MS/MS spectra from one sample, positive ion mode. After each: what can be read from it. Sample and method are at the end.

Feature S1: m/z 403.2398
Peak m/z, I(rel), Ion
57.0704, 0.32, C4H9+
60.8978, 0.03, 
70.0710, 0.03, 
87.0600, 0.02, 
95.0495, 0.05, 
158.0336, 0.03, 
235.0519, 1.00, C12H12O3P+ (C12H24 lost)
236.0576, 0.03, 
278.2284, 0.03, 
291.1138, 0.74, C16H20O3P+ (C8H16 lost)
292.1203, 0.04, 
347.1771, 0.75, C20H28O3P+ (C4H8 lost)
Assignment: C24H36O3P+; most likely C24H35O3P as [M+H]+. No structure assigned. tR 3.0 min.
Possible structures for C24H35O3P [M+H]+ (probability): CC(C)(C)c1ccc(OP(O)Oc2ccc(C(C)(C)C)cc2C(C)(C)C)cc1, p=0.12; CC(C)(C)c1ccc(OP(O)Oc2ccccc2C(C)(C)C)c(C(C)(C)C)c1, p=0.09; CCCCOP(Oc1ccc(C(C)(C)C)cc1)Oc1ccc(C(C)(C)C)cc1 (in silico), p=0.04; other, p=0.75

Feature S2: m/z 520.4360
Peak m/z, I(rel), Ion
57.0704, 0.19, C4H9+
71.0207, 0.02, 
71.0859, 0.09, C5H11+
73.0105, 0.02, 
85.1017, 0.03, 
135.0445, 0.04, 
149.0594, 0.18, C9H9O2+
177.0546, 1.00, C10H9O3+
205.1233, 0.02, 
213.0760, 0.03, 
233.1180, 0.05, C14H17O3+
299.9745, 0.02, 
317.7425, 0.02, 
Assignment: C32H58NO4+; most likely C32H54O4 as [M+NH4]+. No structure assigned. tR 3.6 min.

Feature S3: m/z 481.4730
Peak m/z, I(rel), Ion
60.0120, 0.05, 
61.0559, 0.05, 
62.8968, 0.05, 
82.0667, 0.07, 
86.8946, 0.05, 
198.1861, 0.07, 
198.7949, 0.07, 
225.2322, 0.26, C14H29N2+
226.2169, 0.92, C14H28NO+
227.2203, 0.07, 
243.2426, 0.12, C14H31N2O+
281.2947, 0.27, C18H37N2+
282.2784, 1.00, C18H36NO+ (C12H25NO lost)
299.3071, 0.08, 
310.3083, 0.09, 
344.0803, 0.07, 
456.7714, 0.07, 
Assignment: C30H61N2O2+; most likely C30H60N2O2 as [M+H]+. No structure assigned. tR 3.8 min.
Possible structures for C30H60N2O2 [M+H]+ (probability): CCCCCCCCCCCCCCCC(=O)NCCNC(=O)CCCCCCCCCCC (in silico), p=0.18; other, p=0.82

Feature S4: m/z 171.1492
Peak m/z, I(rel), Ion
50.9641, 0.03, 
55.0549, 0.05, C4H7+ (C5H12N2O lost)
72.0447, 0.79, C3H6NO+ (C6H13N lost)
72.9374, 0.35, 
83.0856, 0.24, C6H11+ (C3H8N2O lost)
85.9665, 0.02, 
88.9324, 0.07, 
89.0710, 1.00, C3H9N2O+ (C6H10 lost)
90.9478, 0.20, 
99.9482, 0.05, 
106.9428, 0.11, 
108.9586, 0.03, 
113.9644, 0.04, 
116.9723, 0.06, 
124.9531, 0.03, 
129.9587, 0.13, 
139.9888, 0.03, 
147.9696, 0.29, 
171.1494, 0.99, precursor
Assignment: C9H19N2O+; most likely C9H18N2O as [M+H]+. No structure assigned. tR 3.8 min.
Possible structures for C9H18N2O [M+H]+ (probability): 3-Cyclohexyl-1,1-dimethylurea, CN(C)C(=O)NC1CCCCC1, p=0.30; other, p=0.70

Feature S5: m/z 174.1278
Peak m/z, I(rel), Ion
59.0498, 0.07, 
132.0810, 0.22, C9H10N+ (C3H6 lost)
134.0705, 0.04, 
137.8969, 0.03, 
151.9396, 0.04, 
159.1058, 0.05, 
174.1278, 1.00, precursor
Assignment: C12H16N+; most likely C12H15N as [M+H]+. No structure assigned. tR 3.9 min.
Possible structures for C12H17NO [M+H-H2O]+ (probability): Pentedrone, CCCC(NC)C(=O)c1ccccc1, p=0.13; other, p=0.87

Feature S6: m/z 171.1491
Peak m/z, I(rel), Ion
72.0447, 0.62, C3H6NO+ (C6H13N lost)
72.9374, 0.35, 
75.0968, 0.02, 
83.0855, 0.17, C6H11+ (C3H8N2O lost)
88.9319, 0.04, 
89.0709, 0.97, C3H9N2O+ (C6H10 lost)
90.9476, 0.12, 
99.9479, 0.07, 
106.9423, 0.03, 
108.9581, 0.05, 
116.9719, 0.06, 
117.9585, 0.03, 
124.9529, 0.03, 
128.9508, 0.03, 
129.9582, 0.10, 
130.0611, 0.03, 
139.9867, 0.03, 
147.9692, 0.17, 
171.1492, 1.00, precursor
Assignment: C9H19N2O+; most likely C9H18N2O as [M+H]+. No structure assigned. tR 4.3 min.
Possible structures for C9H18N2O [M+H]+ (probability): 3-Cyclohexyl-1,1-dimethylurea, CN(C)C(=O)NC1CCCCC1, p=0.30; other, p=0.70

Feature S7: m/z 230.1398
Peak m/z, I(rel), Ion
64.0341, 0.05, 
126.0023, 0.05, 
144.0211, 0.06, 
148.0874, 0.26, C8H10N3+ (C4H6N2 lost)
230.1411, 1.00, precursor
Assignment: The ion is C12H16N5+. Another ion of the same compound would help confirm this. tR 5.0 min.

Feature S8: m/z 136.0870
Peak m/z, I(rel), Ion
54.0344, 0.03, C3H4N+ (C4H6N2 lost)
70.9420, 0.06, 
83.0454, 0.03, 
94.0650, 0.08, C6H8N+ (CH2N2 lost)
95.0603, 0.14, C5H7N2+ (C2H3N lost)
96.0440, 0.04, 
96.0556, 0.05, C4H6N3+ (C3H4 lost)
96.0679, 0.03, 
108.0565, 0.03, C5H6N3+ (C2H4 lost)
109.0761, 0.42, C6H9N2+ (HCN lost)
119.0606, 0.08, C7H7N2+ (NH3 lost)
136.0869, 1.00, precursor
Assignment: The ion is C7H10N3+. tR 5.0 min.

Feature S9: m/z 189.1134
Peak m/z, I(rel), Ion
107.0605, 0.16, C6H7N2+ (C4H6N2 lost)
108.0559, 0.06, C5H6N3+ (C5H7N lost)
133.0755, 0.03, C8H9N2+ (C2H4N2 lost)
145.0751, 0.03, C9H9N2+ (CH4N2 lost)
147.0916, 0.06, C9H11N2+ (CH2N2 lost)
148.0868, 0.40, C8H10N3+ (C2H3N lost)
149.0231, 0.14, 
149.0817, 0.04, C7H9N4+ (C3H4 lost)
162.1023, 0.04, C9H12N3+ (HCN lost)
172.0868, 0.36, C10H10N3+ (NH3 lost)
173.0822, 0.13, C9H9N4+ (CH4 lost)
189.1145, 1.00, precursor
Assignment: The ion is C10H13N4+. tR 5.1 min.

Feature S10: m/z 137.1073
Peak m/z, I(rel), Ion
53.0426, 0.01, 
56.0500, 0.05, C3H6N+ (C5H7N lost)
70.9421, 0.03, 
81.9502, 0.02, 
82.0651, 0.03, C5H8N+ (C3H5N lost)
95.0550, 0.02, 
95.0602, 0.14, C5H7N2+ (C3H6 lost)
95.0857, 0.02, C7H11+ (CH2N2 lost)
96.0443, 0.02, 
96.0558, 0.16, 
97.0761, 0.02, C5H9N2+ (C3H4 lost)
109.0760, 0.18, C6H9N2+ (C2H4 lost)
110.0715, 0.04, 
110.0788, 0.03, 
119.0605, 0.03, 
131.0914, 0.02, 
137.1073, 1.00, precursor
Assignment: The ion is C8H13N2+. tR 5.1 min.

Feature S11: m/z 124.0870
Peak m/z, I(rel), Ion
80.0494, 0.01, C5H6N+ (CH4N2 lost)
82.0652, 0.01, C5H8N+ (CH2N2 lost)
83.0605, 0.07, C4H7N2+ (C2H3N lost)
84.0445, 0.04, 
84.0557, 0.03, C3H6N3+ (C3H4 lost)
97.0761, 0.01, C5H9N2+ (HCN lost)
107.0604, 0.07, C6H7N2+ (NH3 lost)
124.0869, 1.00, precursor
Assignment: The ion is C6H10N3+. Class: Diazines. tR 5.2 min.

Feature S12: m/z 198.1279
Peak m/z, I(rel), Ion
74.0966, 0.23, 
74.9379, 0.05, 
91.0543, 1.00, C7H7+ (C7H9N lost)
115.9642, 0.29, 
158.1542, 0.07, 
198.1276, 0.08, precursor
Assignment: The ion is C14H16N+. Class: Benzene and substituted derivatives. tR 5.2 min.

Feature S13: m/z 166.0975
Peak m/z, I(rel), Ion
59.0610, 0.02, 
83.0605, 0.12, C4H7N2+ (C4H5NO lost)
84.0446, 0.03, 
84.9459, 0.03, 
102.9561, 0.03, 
107.0604, 0.02, 
115.9640, 0.04, 
116.9718, 0.03, 
123.0917, 0.02, 
124.0869, 1.00, C6H10N3+ (C2H2O lost)
125.0710, 0.11, C6H9N2O+ (C2H3N lost)
125.0821, 0.19, 
125.0904, 0.04, 
125.9722, 0.03, 
126.0660, 0.03, 
133.9748, 0.01, 
148.0867, 0.09, C8H10N3+ (H2O lost)
149.0709, 0.03, 
149.0823, 0.03, 
166.0973, 0.42, precursor
Assignment: C8H12N3O+; most likely C8H11N3O as [M+H]+. No structure assigned. tR 5.2 min.
Possible structures for C8H11N3O [M+H]+ (probability): N-(2,5-dimethylpyrimidin-4-yl)acetamide, CC(=O)Nc1nc(C)ncc1C (in silico), p=0.09; CC(=O)Nc1cnc(C)nc1C (in silico), p=0.04; CC(=O)Nc1nc(C)cnc1C (in silico), p=0.04; other, p=0.83

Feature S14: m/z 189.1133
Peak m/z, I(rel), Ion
106.9048, 0.05, 
107.0604, 0.07, C6H7N2+ (C4H6N2 lost)
107.9663, 0.04, 
148.0869, 0.30, C8H10N3+ (C2H3N lost)
149.0819, 0.07, C7H9N4+ (C3H4 lost)
172.0874, 0.27, C10H10N3+ (NH3 lost)
189.1139, 1.00, precursor
Assignment: The ion is C10H13N4+. tR 5.6 min.

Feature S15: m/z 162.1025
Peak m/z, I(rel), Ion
55.0028, 0.02, 
121.0758, 0.08, C7H9N2+ (C2H3N lost)
122.0711, 0.11, C6H8N3+ (C3H4 lost)
122.0837, 0.03, C7H10N2+•
123.0785, 0.03, C6H9N3+•
135.0914, 0.05, C8H11N2+ (HCN lost)
162.1024, 1.00, precursor
Assignment: The ion is C9H12N3+. tR 5.6 min.

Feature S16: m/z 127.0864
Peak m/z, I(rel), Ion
57.9355, 0.06, 
58.0490, 0.03, 
58.0658, 0.04, C3H8N+ (C3H3NO lost)
59.0608, 0.89, C2H7N2+ (C4H4O lost)
60.0449, 0.05, C2H6NO+ (C4H5N lost)
68.0497, 0.06, C4H6N+ (C2H5NO lost)
69.0338, 0.31, C4H5O+ (C2H6N2 lost)
82.0651, 0.04, C5H8N+ (CH3NO lost)
84.0446, 0.05, C4H6NO+ (C2H5N lost)
85.0400, 0.05, C3H5N2O+ (C3H6 lost)
85.0760, 0.38, C4H9N2+ (C2H2O lost)
86.0601, 0.05, C4H8NO+ (C2H3N lost)
99.0919, 0.07, C5H11N2+ (CO lost)
104.9517, 0.04, 
110.0607, 0.03, 
113.8556, 0.04, 
116.9725, 0.04, 
127.0865, 1.00, precursor
Assignment: C6H11N2O+; most likely C6H10N2O as [M+H]+. No structure assigned. tR 5.6 min.
Possible structures for C6H10N2O [M+H]+ (probability): 2,4-dimethyl-4,5-dihydro-1H-pyrimidin-6-one, CC1=NC(C)CC(=O)N1, p=0.27; 2-methyl-1,4,5,6-tetrahydro-1,3-diazepin-7-one, CC1=NCCCC(=O)N1, p=0.06; other, p=0.67

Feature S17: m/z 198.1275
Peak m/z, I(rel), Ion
55.0547, 0.02, 
74.0966, 0.13, 
83.0858, 0.02, 
91.0542, 1.00, C7H7+ (C7H9N lost)
92.0576, 0.03, 
100.0757, 0.03, 
115.9639, 0.09, 
156.1745, 0.03, 
158.1533, 0.03, 
181.1015, 0.02, 
198.1277, 0.13, precursor
Assignment: The ion is C14H16N+. Class: Benzene and substituted derivatives. tR 5.7 min.

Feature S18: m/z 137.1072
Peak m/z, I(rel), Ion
56.0499, 0.03, C3H6N+ (C5H7N lost)
68.0497, 0.03, C4H6N+ (C4H7N lost)
69.0449, 0.02, C3H5N2+ (C5H8 lost)
80.0495, 0.01, C5H6N+ (C3H7N lost)
94.0651, 0.01, C6H8N+ (C2H5N lost)
95.0603, 0.06, C5H7N2+ (C3H6 lost)
96.0445, 0.02, 
96.0554, 0.05, 
96.0807, 0.04, C6H10N+ (C2H3N lost)
97.0642, 0.02, 
97.0760, 0.04, C5H9N2+ (C3H4 lost)
109.0759, 0.10, C6H9N2+ (C2H4 lost)
110.0601, 0.03, 
110.0713, 0.05, 
110.0963, 0.05, C7H12N+ (HCN lost)
119.0605, 0.02, 
120.0444, 0.01, 
120.0806, 0.01, C8H10N+ (NH3 lost)
121.0760, 0.01, C7H9N2+ (CH4 lost)
122.0836, 0.02, C7H10N2+•
123.0676, 0.03, 
137.1072, 1.00, precursor
Assignment: The ion is C8H13N2+. tR 5.7 min.

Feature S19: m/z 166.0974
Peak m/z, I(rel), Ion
59.0607, 0.01, 
83.0604, 0.15, C4H7N2+ (C4H5NO lost)
84.0444, 0.04, 
84.0637, 0.01, 
97.0760, 0.01, 
107.0602, 0.02, 
108.0443, 0.03, 
115.9639, 0.01, 
121.0761, 0.02, 
123.0917, 0.04, C7H11N2+ (HNCO lost)
124.0869, 1.00, C6H10N3+ (C2H2O lost)
125.0709, 0.11, C6H9N2O+ (C2H3N lost)
125.0821, 0.23, 
125.0903, 0.04, 
126.0661, 0.02, 
138.1020, 0.01, 
142.9668, 0.03, 
147.0910, 0.01, 
148.0866, 0.12, C8H10N3+ (H2O lost)
149.0711, 0.23, C8H9N2O+ (NH3 lost)
149.0820, 0.04, 
166.0971, 0.53, precursor
Assignment: C8H12N3O+; most likely C8H11N3O as [M+H]+. No structure assigned. tR 5.7 min.
Possible structures for C8H11N3O [M+H]+ (probability): N-(2,5-dimethylpyrimidin-4-yl)acetamide, CC(=O)Nc1nc(C)ncc1C (in silico), p=0.09; CC(=O)Nc1cnc(C)nc1C (in silico), p=0.04; CC(=O)Nc1nc(C)cnc1C (in silico), p=0.04; other, p=0.83

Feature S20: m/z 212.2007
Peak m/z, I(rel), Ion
55.0546, 0.07, C4H7+ (C9H19NO lost)
57.0703, 0.03, C4H9+ (C9H17NO lost)
60.0448, 0.30, C2H6NO+ (C11H20 lost)
69.0701, 0.16, C5H9+ (C8H17NO lost)
83.0856, 0.49, C6H11+ (C7H15NO lost)
85.8951, 0.04, 
91.0542, 0.17, C7H7+ (C6H19NO lost)
97.1011, 0.40, C7H13+ (C6H13NO lost)
111.1168, 0.06, C8H15+ (C5H11NO lost)
129.0480, 0.06, 
131.0269, 0.03, 
145.0426, 0.07, 
153.1636, 0.06, C11H21+ (C2H5NO lost)
154.8303, 0.03, 
155.8275, 0.04, 
170.1904, 0.72, C11H24N+ (C2H2O lost)
172.0876, 0.04, 
195.1305, 0.06, 
212.2007, 1.00, precursor
Assignment: The ion is C13H26NO+. tR 5.8 min.

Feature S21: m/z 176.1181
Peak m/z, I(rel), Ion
89.0596, 0.03, 
94.0648, 0.03, C6H8N+ (C4H6N2 lost)
95.0601, 0.03, C5H7N2+ (C5H7N lost)
107.0601, 0.02, C6H7N2+ (C4H7N lost)
108.0806, 0.03, C7H10N+ (C3H4N2 lost)
109.0759, 0.02, C6H9N2+ (C4H5N lost)
133.0760, 0.04, C8H9N2+ (C2H5N lost)
134.0710, 0.14, C7H8N3+ (C3H6 lost)
135.0549, 0.05, 
135.0661, 0.03, 
135.0914, 0.10, C8H11N2+ (C2H3N lost)
136.0865, 0.06, C7H10N3+ (C3H4 lost)
136.0991, 0.08, C8H12N2+•
137.0940, 0.02, C7H11N3+•
148.0866, 0.09, C8H10N3+ (C2H4 lost)
149.1072, 0.03, C9H13N2+ (HCN lost)
154.0969, 0.03, 
158.0711, 0.05, 
159.0661, 0.03, 
159.0910, 0.05, C10H11N2+ (NH3 lost)
161.0940, 0.02, C9H11N3+•
176.1181, 1.00, precursor
Assignment: The ion is C10H14N3+. tR 5.8 min.

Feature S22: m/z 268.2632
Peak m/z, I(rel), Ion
55.0547, 0.07, C4H7+
57.0703, 0.21, C4H9+
60.0448, 0.21, C2H6NO+
69.0701, 0.40, C5H9+ (C12H25NO lost)
71.0857, 0.10, C5H11+ (C12H23NO lost)
83.0857, 0.43, C6H11+ (C11H23NO lost)
90.9764, 0.09, 
97.1011, 0.25, C7H13+ (C10H21NO lost)
111.1166, 0.11, C8H15+ (C9H19NO lost)
125.1322, 0.06, C9H17+ (C8H17NO lost)
158.9649, 0.05, 
226.2534, 0.60, C15H32N+ (C2H2O lost)
226.7719, 0.05, 
268.2629, 1.00, precursor
Assignment: Tentative composition C17H34NO+. tR 5.8 min.

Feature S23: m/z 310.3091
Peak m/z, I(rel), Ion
55.0547, 0.08, C4H7+
57.0703, 0.23, C4H9+
60.0447, 0.31, C2H6NO+
69.0702, 0.26, C5H9+
71.0857, 0.07, C5H11+
83.0854, 0.21, C6H11+
97.1010, 0.10, C7H13+
111.1168, 0.11, C8H15+ (C12H25NO lost)
184.8891, 0.23, 
268.3003, 0.35, C18H38N+ (C2H2O lost)
310.3096, 1.00, precursor
Assignment: The ion is C20H40NO+. tR 5.8 min.
Possible structures for C20H39NO [M+H]+ (probability): N-[(Z)-octadec-9-enyl]acetamide, CCCCCCCCC=CCCCCCCCCNC(C)=O, p=0.30; other, p=0.70

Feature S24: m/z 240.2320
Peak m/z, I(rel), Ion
55.0547, 0.14, C4H7+ (C11H23NO lost)
57.0703, 0.12, C4H9+ (C11H21NO lost)
60.0448, 0.25, C2H6NO+ (C13H24 lost)
69.0702, 0.41, C5H9+ (C10H21NO lost)
71.0857, 0.08, C5H11+ (C10H19NO lost)
72.0808, 0.02, 
83.0856, 0.26, C6H11+ (C9H19NO lost)
85.1014, 0.09, C6H13+ (C9H17NO lost)
89.0597, 0.09, 
97.1012, 0.30, C7H13+ (C8H17NO lost)
109.1013, 0.02, 
111.1167, 0.22, C8H15+ (C7H15NO lost)
114.1273, 0.02, 
125.1323, 0.07, C9H17+ (C6H13NO lost)
158.0714, 0.02, 
181.1593, 0.02, 
181.1951, 0.05, C13H25+ (C2H5NO lost)
198.2214, 0.68, C13H28N+ (C2H2O lost)
199.0960, 0.02, 
199.2255, 0.02, 
237.7284, 0.01, 
240.2319, 1.00, precursor
Assignment: The ion is C15H30NO+. tR 5.8 min.

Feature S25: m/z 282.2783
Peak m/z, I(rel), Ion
55.0547, 0.15, C4H7+
57.0703, 0.18, C4H9+
60.0448, 0.25, C2H6NO+
61.9746, 0.02, 
69.0701, 0.34, C5H9+
71.0857, 0.13, C5H11+
81.0699, 0.02, 
83.0856, 0.37, C6H11+ (C12H25NO lost)
85.1012, 0.10, C6H13+ (C12H23NO lost)
86.0962, 0.03, C5H12N+ (C13H24O lost)
97.1011, 0.28, C7H13+ (C11H23NO lost)
111.1169, 0.12, C8H15+ (C10H21NO lost)
125.1327, 0.03, C9H17+ (C9H19NO lost)
221.0060, 0.02, 
224.8778, 0.02, 
231.8991, 0.10, 
236.8777, 0.02, 
240.2685, 0.59, C16H34N+ (C2H2O lost)
241.2722, 0.03, 
282.2783, 1.00, precursor
Assignment: The ion is C18H36NO+. tR 5.8 min.
Possible structures (probability): N-[(E)-hexadec-2-enyl]acetamide, CCCCCCCCCCCCCC=CCNC(C)=O as [M+H]+, p=0.27; N-[(2S,3R)-3-hydroxyhexadecan-2-yl]acetamide, CCCCCCCCCCCCCC(O)C(C)NC(C)=O as [M+H-H2O]+, p=0.08; other, p=0.65

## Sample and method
Acquired on: Q Exactive
Sample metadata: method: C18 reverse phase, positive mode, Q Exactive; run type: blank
Data set: ONR Primary - Stool
